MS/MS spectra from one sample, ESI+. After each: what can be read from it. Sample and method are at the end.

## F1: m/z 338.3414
55.055=0.279(C4H7+) 57.071=0.381(C4H9+) 67.055=0.150(C5H7+) 69.071=0.486(C5H9+) 71.086=0.214(C5H11+) 79.055=0.062(C6H7+)
81.070=0.258(C6H9+) 83.086=0.383(C6H11+) 85.102=0.109(C6H13+) 86.061=0.098(C4H8NO+) 93.070=0.117(C7H9+) 95.086=0.248(C7H11+)
97.065=0.078(C6H9O+) 97.102=0.299(C7H13+) 100.076=0.087(C5H10NO+) 107.086=0.074(C8H11+) 109.101=0.135(C8H13+) 111.081=0.088(C7H11O+)
111.117=0.125(C8H15+) 114.091=0.092(C6H12NO+) 121.101=0.098(C9H13+) 123.117=0.060(C9H15+) 128.107=0.062(C7H14NO+) 135.117=0.158(C10H15+)
149.132=0.076(C11H17+) 303.304=0.207(C22H39+ loss of H2O + NH3) 321.315=0.302(C22H41O+ loss of NH3) 338.341=1.000(C22H44NO+ precursor)
Annotation: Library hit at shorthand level: FA 22:1 amide | C22H43NO | [M+H]+. The chain is known only by its carbons and double bonds. Class: fatty acid amide. Eluted at 545 s.

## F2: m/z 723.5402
55.055=0.050(C4H7+) 57.071=0.036 67.055=0.151(C5H7+) 69.071=0.061(C5H9+) 69.894=0.034 71.074=0.244
79.055=0.047(C6H7+) 81.070=0.148(C6H9+) 86.097=1.000(C5H12N+) 91.055=0.036 95.086=0.070(C7H11+) 109.102=0.052(C8H13+)
146.982=0.677(C2H5NaO4P+) 184.073=0.042 280.265=0.064(C18H34NO+) 540.476=0.661(C34H63NNaO2+) 599.495=0.071 664.466=0.968
723.544=0.364(C39H77N2NaO6P+ precursor)
Annotation: C39H77N2NaO6P+; most likely C39H77N2O6P as [M+Na]+. No structure assigned. Class: Sphingolipids. (p = 0.99). Eluted at 545 s.

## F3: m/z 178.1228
58.066=0.302(C3H8N+) 59.074=0.033 88.022=0.099 91.055=0.443(C7H7+ loss of C4H9NO) 119.049=0.669(C8H7O+ loss of C3H9N) 136.087=0.024
137.082=0.037 178.123=1.000(C11H16NO+ precursor)
Annotation: Composition C11H16NO+; not identified further. (p = 1.00). Eluted at 546 s.
Chance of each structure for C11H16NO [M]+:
- 0.45 trimethyl(phenacyl)azanium, C[N+](C)(C)CC(=O)c1ccccc1
- 0.07 (4-formylphenyl)methyl-trimethylazanium, C[N+](C)(C)Cc1ccc(C=O)cc1
- 0.04 trimethyl-(2-oxo-1-phenylethyl)azanium, C[N+](C)(C)C(C=O)c1ccccc1
- 0.44 other

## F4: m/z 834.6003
60.081=0.058(C3H10N+) 71.074=0.045 86.097=0.348(C5H12N+) 98.985=0.037 104.107=0.021 125.000=0.224(C2H6O4P+)
146.982=0.025 184.073=1.000(C5H15NO4P+) 834.601=0.023(C48H85NO8P+ precursor)
Annotation: Lipid PC 40:6 (C48H84NO8P, [M+H]+); chains and positions are not fixed. (p = 0.99). Eluted at 547 s.

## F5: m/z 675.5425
60.081=0.055(C3H10N+) 86.097=0.298(C5H12N+) 98.984=0.034 104.107=0.029 125.000=0.184(C2H6O4P+) 184.073=1.000(C5H15NO4P+)
Annotation: sphingomyelin; SM 32:1;O2; C37H75N2O6P; [M+H]+. Eluted at 548 s.

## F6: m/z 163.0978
54.035=0.095(C3H4N+) 80.931=0.010 81.045=0.102(C4H5N2+ loss of C4H6N2) 82.053=0.053 93.070=0.010 95.061=0.025(C5H7N2+ loss of C3H4N2)
105.034=0.042 105.069=0.012 107.086=0.043 117.070=0.013 121.957=0.037 122.071=0.238(C6H8N3+ loss of C2H3N)
123.079=0.096(C6H9N3+•) 136.087=0.084(C7H10N3+ loss of HCN) 140.082=0.073 146.071=0.023(C8H8N3+ loss of NH3) 163.098=1.000(C8H11N4+ precursor)
Annotation: Composition C8H11N4+; not identified further. (p = 1.00). Eluted at 548 s.

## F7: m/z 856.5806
60.081=0.029 65.039=0.024 67.055=0.117(C5H7+) 69.070=0.024 71.074=0.150 71.086=0.028
79.055=0.081(C6H7+) 81.070=0.093(C6H9+) 86.097=1.000(C5H12N+) 91.055=0.174(C7H7+) 93.070=0.028 95.050=0.031
95.086=0.099(C7H11+) 96.996=0.021 104.107=0.076(C5H14NO+) 105.070=0.023 109.101=0.025 117.069=0.027
125.000=0.178 131.085=0.030 146.982=0.641(C2H5NaO4P+) 184.074=0.800 185.076=0.023 651.529=0.029
673.515=0.562 797.509=0.350(C45H75NaO8P+ loss of C3H9N) 856.580=0.187(C48H84NNaO8P+ precursor)
Annotation: C48H84NNaO8P+; most likely C48H84NO8P as [M+Na]+. No structure assigned. Class: Glycerophospholipids. (p = 0.91). Eluted at 550 s.

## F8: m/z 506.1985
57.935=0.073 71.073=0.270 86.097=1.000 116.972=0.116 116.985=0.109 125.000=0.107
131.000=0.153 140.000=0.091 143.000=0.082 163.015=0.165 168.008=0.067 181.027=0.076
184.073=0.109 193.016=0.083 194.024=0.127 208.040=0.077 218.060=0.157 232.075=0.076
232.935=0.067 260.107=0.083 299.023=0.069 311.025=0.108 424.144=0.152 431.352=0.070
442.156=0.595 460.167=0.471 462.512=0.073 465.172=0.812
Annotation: No annotation. Eluted at 550 s.

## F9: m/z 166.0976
67.030=0.042(C3H3N2+ loss of C5H9NO) 83.061=0.043(C4H7N2+ loss of C4H5NO) 84.045=0.123(C4H6NO+ loss of C4H6N2) 107.061=0.028 115.965=0.078 116.972=0.043
120.081=0.072 124.087=1.000(C6H10N3+ loss of C2H2O) 125.071=0.090(C6H9N2O+ loss of C2H3N) 125.082=0.177 142.967=0.049 148.087=0.047(C8H10N3+ loss of H2O)
149.071=0.040(C8H9N2O+ loss of NH3) 149.082=0.031 166.097=0.510(C8H12N3O+ precursor)
Annotation: C8H12N3O+; most likely C8H11N3O as [M+H]+. No structure assigned. (p = 0.87). Eluted at 551 s.
Chance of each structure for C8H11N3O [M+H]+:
- 0.09 N-(2,5-dimethylpyrimidin-4-yl)acetamide, CC(=O)Nc1nc(C)ncc1C (in silico)
- 0.04 CC(=O)Nc1cnc(C)nc1C (in silico)
- 0.04 CC(=O)Nc1nc(C)cnc1C (in silico)
- 0.83 other

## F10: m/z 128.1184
55.055=0.070 57.045=0.023 58.066=0.061(C3H8N+ loss of C3H6N2) 59.061=0.051 70.066=0.493(C4H8N+ loss of C2H6N2) 82.066=0.433(C5H8N+ loss of CH6N2)
85.077=0.118(C4H9N2+ loss of C2H5N) 86.061=0.089 86.097=0.056 100.076=0.056 111.092=1.000(C6H11N2+ loss of NH3) 128.118=0.128(C6H14N3+ precursor)
Annotation: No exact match. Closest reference: 2-(Piperazin-1-yl)ethanamine, NCCN1CCNCC1 ([M+H]+ 130.1339), shifted by -2.0157 (-H2). That gives C6H13N3 ([M+H]+). Treat the relationship as a lead only. Eluted at 551 s.

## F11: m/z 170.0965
59.061=0.005 65.039=0.012(C5H5+) 69.070=0.008 92.050=0.161(C6H6N+ loss of C6H6) 93.058=0.232(C6H7N+•) 98.072=0.008
124.087=0.006 128.144=0.009 128.951=0.009 133.076=0.005 143.085=0.007 152.062=0.005
153.070=0.017(C12H9+ loss of NH3) 170.096=1.000(C12H12N+ precursor)
Annotation: Composition C12H12N+; not identified further. Class: Benzene and substituted derivatives. (p = 1.00). Eluted at 552 s.

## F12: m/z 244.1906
55.055=0.088(C4H7+) 57.071=0.040(C4H9+) 58.066=0.021 67.055=0.022 69.070=0.046(C5H9+) 72.045=0.047(C3H6NO+)
79.055=0.036 81.071=0.103(C6H9+) 83.086=0.164(C6H11+) 86.061=0.030 93.071=0.025 95.086=0.109(C7H11+)
97.065=0.025 97.102=0.046(C7H13+) 107.086=0.047(C8H11+) 109.102=0.029 121.102=0.037 134.071=0.023
163.148=0.107(C12H19+ loss of CH7NO3) 172.910=0.021 173.133=0.033 180.175=0.153(C12H22N+ loss of CH2O2 + H2O) 198.185=0.023 216.125=0.022
226.180=1.000(C13H24NO2+ loss of H2O) 226.214=0.179
Annotation: C13H26NO3+; most likely C13H25NO3 as [M+H]+. No structure assigned. (p = 0.85). Eluted at 552 s.
Chance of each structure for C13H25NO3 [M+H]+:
- 0.09 CN(C)C(=O)CCCCCCCCCC(=O)O (in silico)
- 0.04 N-Undecanoylglycine, CCCCCCCCCCC(=O)NCC(=O)O
- 0.04 12-formamidododecanoic acid, O=CNCCCCCCCCCCCC(=O)O
- 0.03 12-(methylamino)-12-oxododecanoic acid, CNC(=O)CCCCCCCCCCC(=O)O
- 0.80 other

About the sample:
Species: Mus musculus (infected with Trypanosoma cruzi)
Mass spectrometer: Q Exactive
Preparation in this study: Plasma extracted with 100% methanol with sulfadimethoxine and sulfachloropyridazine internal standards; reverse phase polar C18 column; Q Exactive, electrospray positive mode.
Run details: latitude and longitude as deposited: 35.19 N, 97.44 W; health: acute Chagas disease; method: polar C18, positive mode, Q Exactive; material: blood plasma; extract: methanol (100%); treatment: benznidazole
Study: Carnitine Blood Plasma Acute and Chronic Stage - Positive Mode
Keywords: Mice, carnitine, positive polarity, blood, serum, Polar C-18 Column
